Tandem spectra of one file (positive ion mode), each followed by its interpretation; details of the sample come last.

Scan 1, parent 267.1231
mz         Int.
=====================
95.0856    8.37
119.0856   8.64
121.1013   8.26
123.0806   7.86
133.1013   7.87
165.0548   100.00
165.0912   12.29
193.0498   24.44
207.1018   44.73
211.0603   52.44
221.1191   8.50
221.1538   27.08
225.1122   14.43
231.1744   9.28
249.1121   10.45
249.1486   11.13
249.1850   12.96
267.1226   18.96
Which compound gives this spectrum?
The ion is C14H19O5+. Estimated probability 1.00. tR 8.1 min.
Peak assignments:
m/z 267.1226 C14H19O5+ (precursor)
m/z 249.1121 C14H17O4+
m/z 225.1122 C12H17O4+
m/z 211.0603 C10H11O5+
m/z 207.1018 C12H15O3+
m/z 193.0498 C10H9O4+
m/z 165.0912 C10H13O2+
m/z 165.0548 C9H9O3+
m/z 123.0806 C8H11O+
m/z 121.1013 C9H13+
m/z 119.0856 C9H11+
m/z 95.0856 C7H11+

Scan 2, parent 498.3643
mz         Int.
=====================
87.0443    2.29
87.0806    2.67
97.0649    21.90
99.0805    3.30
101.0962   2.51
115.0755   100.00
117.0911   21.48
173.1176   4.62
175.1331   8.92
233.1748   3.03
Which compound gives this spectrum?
C24H52NO9+; most likely C24H48O9 as [M+NH4]+. No structure assigned. Estimated probability 0.92. tR 8.1 min.
Peak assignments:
m/z 175.1331 C9H19O3+
m/z 173.1176 C9H17O3+
m/z 117.0911 C6H13O2+
m/z 115.0755 C6H11O2+
m/z 97.0649 C6H9O+

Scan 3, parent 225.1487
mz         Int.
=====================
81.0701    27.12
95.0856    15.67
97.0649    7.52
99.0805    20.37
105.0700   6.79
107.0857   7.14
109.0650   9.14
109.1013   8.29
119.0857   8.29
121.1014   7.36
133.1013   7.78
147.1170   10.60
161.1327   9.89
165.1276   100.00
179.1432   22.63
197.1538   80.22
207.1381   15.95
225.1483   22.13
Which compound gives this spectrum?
The ion is C13H21O3+. Estimated probability 1.00. tR 8.1 min.
Peak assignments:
m/z 225.1483 C13H21O3+ (precursor)
m/z 207.1381 C13H19O2+
m/z 197.1538 C12H21O2+
m/z 179.1432 C12H19O+
m/z 165.1276 C11H17O+
m/z 161.1327 C12H17+
m/z 147.1170 C11H15+
m/z 121.1014 C9H13+
m/z 119.0857 C9H11+
m/z 109.1013 C8H13+
m/z 109.0650 C7H9O+
m/z 107.0857 C8H11+
m/z 105.0700 C8H9+
m/z 99.0805 C6H11O+
m/z 97.0649 C6H9O+
m/z 95.0856 C7H11+
m/z 81.0701 C6H9+

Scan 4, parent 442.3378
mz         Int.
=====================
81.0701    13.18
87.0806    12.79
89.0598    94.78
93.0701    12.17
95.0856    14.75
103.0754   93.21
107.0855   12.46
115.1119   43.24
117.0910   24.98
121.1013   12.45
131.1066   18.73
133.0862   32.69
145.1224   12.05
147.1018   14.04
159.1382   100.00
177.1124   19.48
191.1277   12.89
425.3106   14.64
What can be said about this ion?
C21H48NO8+; most likely C21H44O8 as [M+NH4]+. No structure assigned. Likely class: Organooxygen compounds. Estimated probability 0.94. tR 8.2 min.
Peak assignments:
m/z 425.3106 C21H45O8+
m/z 191.1277 C9H19O4+
m/z 177.1124 C8H17O4+
m/z 159.1382 C9H19O2+
m/z 147.1018 C7H15O3+
m/z 145.1224 C8H17O2+
m/z 131.1066 C7H15O2+
m/z 121.1013 C9H13+
m/z 117.0910 C6H13O2+
m/z 115.1119 C7H15O+
m/z 107.0855 C8H11+
m/z 103.0754 C5H11O2+
m/z 95.0856 C7H11+
m/z 93.0701 C7H9+
m/z 89.0598 C4H9O2+
m/z 87.0806 C5H11O+
m/z 81.0701 C6H9+

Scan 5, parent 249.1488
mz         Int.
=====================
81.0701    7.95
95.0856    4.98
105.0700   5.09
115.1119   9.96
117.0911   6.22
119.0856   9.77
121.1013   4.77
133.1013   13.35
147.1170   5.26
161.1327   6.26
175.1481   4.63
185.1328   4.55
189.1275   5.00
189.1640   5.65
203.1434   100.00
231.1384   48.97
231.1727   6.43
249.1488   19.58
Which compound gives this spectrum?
C15H21O3+; most likely C15H20O3 as [M+H]+. No structure assigned. Estimated probability 0.74. tR 8.2 min.
Peak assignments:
m/z 249.1488 C15H21O3+ (precursor)
m/z 231.1384 C15H19O2+
m/z 203.1434 C14H19O+
m/z 189.1275 C13H17O+
m/z 185.1328 C14H17+
m/z 175.1481 C13H19+
m/z 161.1327 C12H17+
m/z 147.1170 C11H15+
m/z 121.1013 C9H13+
m/z 119.0856 C9H11+
m/z 117.0911 C6H13O2+
m/z 115.1119 C7H15O+
m/z 105.0700 C8H9+
m/z 95.0856 C7H11+
m/z 81.0701 C6H9+

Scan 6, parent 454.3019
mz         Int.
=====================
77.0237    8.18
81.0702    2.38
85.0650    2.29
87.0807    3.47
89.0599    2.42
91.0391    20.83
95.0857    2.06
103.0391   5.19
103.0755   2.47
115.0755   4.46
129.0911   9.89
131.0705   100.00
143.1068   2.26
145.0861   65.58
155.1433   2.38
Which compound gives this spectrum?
C21H44NO9+; most likely C21H40O9 as [M+NH4]+. No structure assigned. Estimated probability 0.94. tR 8.2 min.
Peak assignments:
m/z 145.0861 C7H13O3+
m/z 131.0705 C6H11O3+
m/z 129.0911 C7H13O2+
m/z 115.0755 C6H11O2+
m/z 103.0391 C4H7O3+
m/z 91.0391 C3H7O3+
m/z 77.0237 C2H5O3+

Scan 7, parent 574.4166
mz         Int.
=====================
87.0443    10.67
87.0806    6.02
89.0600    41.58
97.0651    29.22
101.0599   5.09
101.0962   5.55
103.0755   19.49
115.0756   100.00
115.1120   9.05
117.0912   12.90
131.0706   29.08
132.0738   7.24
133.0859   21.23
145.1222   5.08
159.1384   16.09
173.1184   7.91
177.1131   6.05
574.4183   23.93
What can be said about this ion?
C27H60NO11+; most likely C27H56O11 as [M+NH4]+. No structure assigned. Likely class: Organooxygen compounds. Estimated probability 0.91. tR 8.2 min.
Peak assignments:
m/z 574.4183 C27H60NO11+ (precursor)
m/z 177.1131 C8H17O4+
m/z 173.1184 C9H17O3+
m/z 159.1384 C9H19O2+
m/z 145.1222 C8H17O2+
m/z 131.0706 C6H11O3+
m/z 117.0912 C6H13O2+
m/z 115.1120 C7H15O+
m/z 115.0756 C6H11O2+
m/z 103.0755 C5H11O2+
m/z 101.0962 C6H13O+
m/z 101.0599 C5H9O2+
m/z 97.0651 C6H9O+
m/z 89.0600 C4H9O2+
m/z 87.0806 C5H11O+
m/z 87.0443 C4H7O2+

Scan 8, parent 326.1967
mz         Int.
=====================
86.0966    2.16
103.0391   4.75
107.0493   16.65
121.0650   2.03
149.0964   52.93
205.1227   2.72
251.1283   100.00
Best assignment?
Tentative composition C17H28NO5+. Estimated probability 0.89. tR 8.2 min.
Peak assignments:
m/z 251.1283 C14H19O4+
m/z 149.0964 C10H13O+
m/z 107.0493 C7H7O+
m/z 103.0391 C4H7O3+

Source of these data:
Source given for the study: environmental samples
Mass spectrometer: Q Exactive
Sample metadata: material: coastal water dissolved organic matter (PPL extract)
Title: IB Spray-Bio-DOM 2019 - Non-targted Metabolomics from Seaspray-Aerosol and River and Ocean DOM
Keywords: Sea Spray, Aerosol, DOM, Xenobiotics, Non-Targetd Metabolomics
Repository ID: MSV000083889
